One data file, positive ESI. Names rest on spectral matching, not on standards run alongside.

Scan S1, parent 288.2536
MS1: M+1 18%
55.054 14
57.070 91 C4H9+
67.054 14 C5H7+
70.065 188 C4H8N+
71.085 33 C5H11+
81.070 13 C6H9+
83.085 11 C6H11+
88.075 709 C4H10NO+
95.085 34 C7H11+ loss of C9H23NO3
106.086 999 C4H12NO2+ loss of C12H22O
136.061 23
227.200 94 C14H27O2+ loss of C2H7NO
270.244 12
288.253 71 C16H34NO3+ (precursor)
Interpretation: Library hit: Lauryl diethanolamide; C16H33NO3; [M+H]+; CCCCCCCCCCCC(=O)N(CCO)CCO. Chain, branch and double-bond positions are not determined. (Fatty Acyls). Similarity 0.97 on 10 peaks. Eluted at 7.0 min. Collision energy 35.

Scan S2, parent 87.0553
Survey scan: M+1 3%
41.039 44
42.034 210 C2H4N+ loss of CH3NO
43.018 566 C2H3O+ loss of CH4N2
43.029 375
43.054 57
44.013 999 CH2NO+ loss of C2H5N
44.049 120 C2H6N+ loss of HNCO
45.033 61 C2H5O+ loss of CH2N2
45.045 165
45.901 34
46.065 116
59.049 65
70.065 177
71.060 78
Interpretation: Likely formula C3H6N2O ([M+H]+, ion C3H7N2O+). Eluted at 7.0 min. Collision energy 35.

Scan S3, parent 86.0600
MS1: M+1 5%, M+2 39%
41.038 45 C3H5+ loss of CH3NO
42.034 79 C2H4N+ loss of C2H4O
42.042 20
43.018 999 C2H3O+ loss of C2H5N
43.054 49 C3H7+ loss of HNCO
44.049 43 C2H6N+ loss of C2H2O
45.045 866
46.065 73
58.065 18
59.068 22
60.044 66 C2H6NO+ loss of C2H2
69.053 95
70.029 26
70.065 64
Interpretation: The ion is C4H8NO+. Eluted at 7.0 min. Collision energy 35.

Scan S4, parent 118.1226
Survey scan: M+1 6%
42.034 12
44.049 116 C2H6N+ loss of C4H10O
45.033 44 C2H5O+ loss of C4H11N
58.065 71 C3H8N+ loss of C3H8O
72.081 89 C4H10N+ loss of C2H6O
74.060 28
74.096 35
86.096 999 C5H12N+ loss of CH4O
95.049 28
100.112 124 C6H14N+ loss of H2O
101.120 21
118.122 358 C6H16NO+ (precursor)
Interpretation: The ion is C6H16NO+. Eluted at 7.0 min. Collision energy 35.
Ranked candidates for C6H15NO [M+H]+: N,N-diethylethanamine oxide, CC[N+]([O-])(CC)CC (0.11) | something else (0.89)

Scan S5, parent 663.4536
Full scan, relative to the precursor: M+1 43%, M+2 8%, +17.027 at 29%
251.046 31
307.109 26
327.078 444 C18H16O4P+
383.140 594 C22H24O4P+
384.143 34
439.203 697 C26H32O4P+
440.207 59
495.265 999 C30H40O4P+ loss of C12H24
496.268 79
551.328 337 C34H48O4P+ loss of C8H16
552.330 37
607.390 345 C38H56O4P+ loss of C4H8
608.394 45
663.453 220 C42H64O4P+ (precursor)
Interpretation: Tris(2,4-di-tert-butylphenyl)phosphate, C42H63O4P, [M+H]+, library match (level 2). SMILES CC(C)(C)c1ccc(OP(=O)(Oc2ccc(C(C)(C)C)cc2C(C)(C)C)Oc2ccc(C(C)(C)C)cc2C(C)(C)C)c(C(C)(C)C)c1. Class: Organic acids and derivatives > Organic phosphoric acids and derivatives. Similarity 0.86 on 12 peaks. Eluted at 7.0 min. Collision energy 35.

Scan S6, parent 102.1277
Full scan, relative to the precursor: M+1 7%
42.034 7
43.018 24
44.049 37 C2H6N+ loss of C4H10
46.065 74 C2H8N+ loss of C4H8
58.065 329 C3H8N+ loss of C3H8
61.028 28
72.081 60 C4H10N+ loss of C2H6
74.096 238 C4H12N+ loss of C2H4
102.127 999 C6H16N+ (precursor)
Interpretation: The ion is C6H16N+. Likely class: Organonitrogen compounds. Eluted at 7.0 min. Collision energy 35.

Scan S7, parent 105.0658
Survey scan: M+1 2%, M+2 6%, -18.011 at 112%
43.018 633 C2H3O+ loss of CH6N2O
45.045 735
60.043 17
60.044 130 C2H6NO+ loss of CH3NO
61.028 316 C2H5O2+ loss of CH4N2
64.016 19
77.038 18
87.055 999 C3H7N2O+ loss of H2O
95.049 33
105.066 438 C3H9N2O2+ (precursor)
Interpretation: Likely formula C3H8N2O2 ([M+H]+, ion C3H9N2O2+). Eluted at 7.0 min. Collision energy 35.
Ranked candidates for C3H8N2O2 [M+H]+: 3-hydrazinylpropanoic acid, NNCCC(=O)O (0.07) | CN=NC(C)(O)O (in silico) (0.07) | something else (0.86)

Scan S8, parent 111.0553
41.038 47 C3H5+ loss of C2H2N2O
42.034 55 C2H4N+ loss of C3H3NO
43.018 69 C2H3O+ loss of C3H4N2
56.049 170 C3H6N+ loss of C2HNO
66.034 30 C4H4N+ loss of CH3NO
68.049 24 C4H6N+ loss of HNCO
70.065 39
82.052 122
83.060 64 C4H7N2+ loss of CO
84.044 27 C4H6NO+ loss of HCN
93.045 67 C5H5N2+ loss of H2O
94.028 68 C5H4NO+ loss of NH3
96.068 57
111.055 999 C5H7N2O+ (precursor)
Interpretation: The ion is C5H7N2O+. May be an in-source fragment. Eluted at 7.0 min. Collision energy 35.

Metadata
Species: Homo sapiens
MS platform: Thermo Orbitrap Fusion Lumos Tribrid
Sample: material: CAR-T cells; method: HILIC positive mode; treatment: untreated control; health: leukemia, short-term responder to CD19 CAR T therapy; outcome: Short term responders
Data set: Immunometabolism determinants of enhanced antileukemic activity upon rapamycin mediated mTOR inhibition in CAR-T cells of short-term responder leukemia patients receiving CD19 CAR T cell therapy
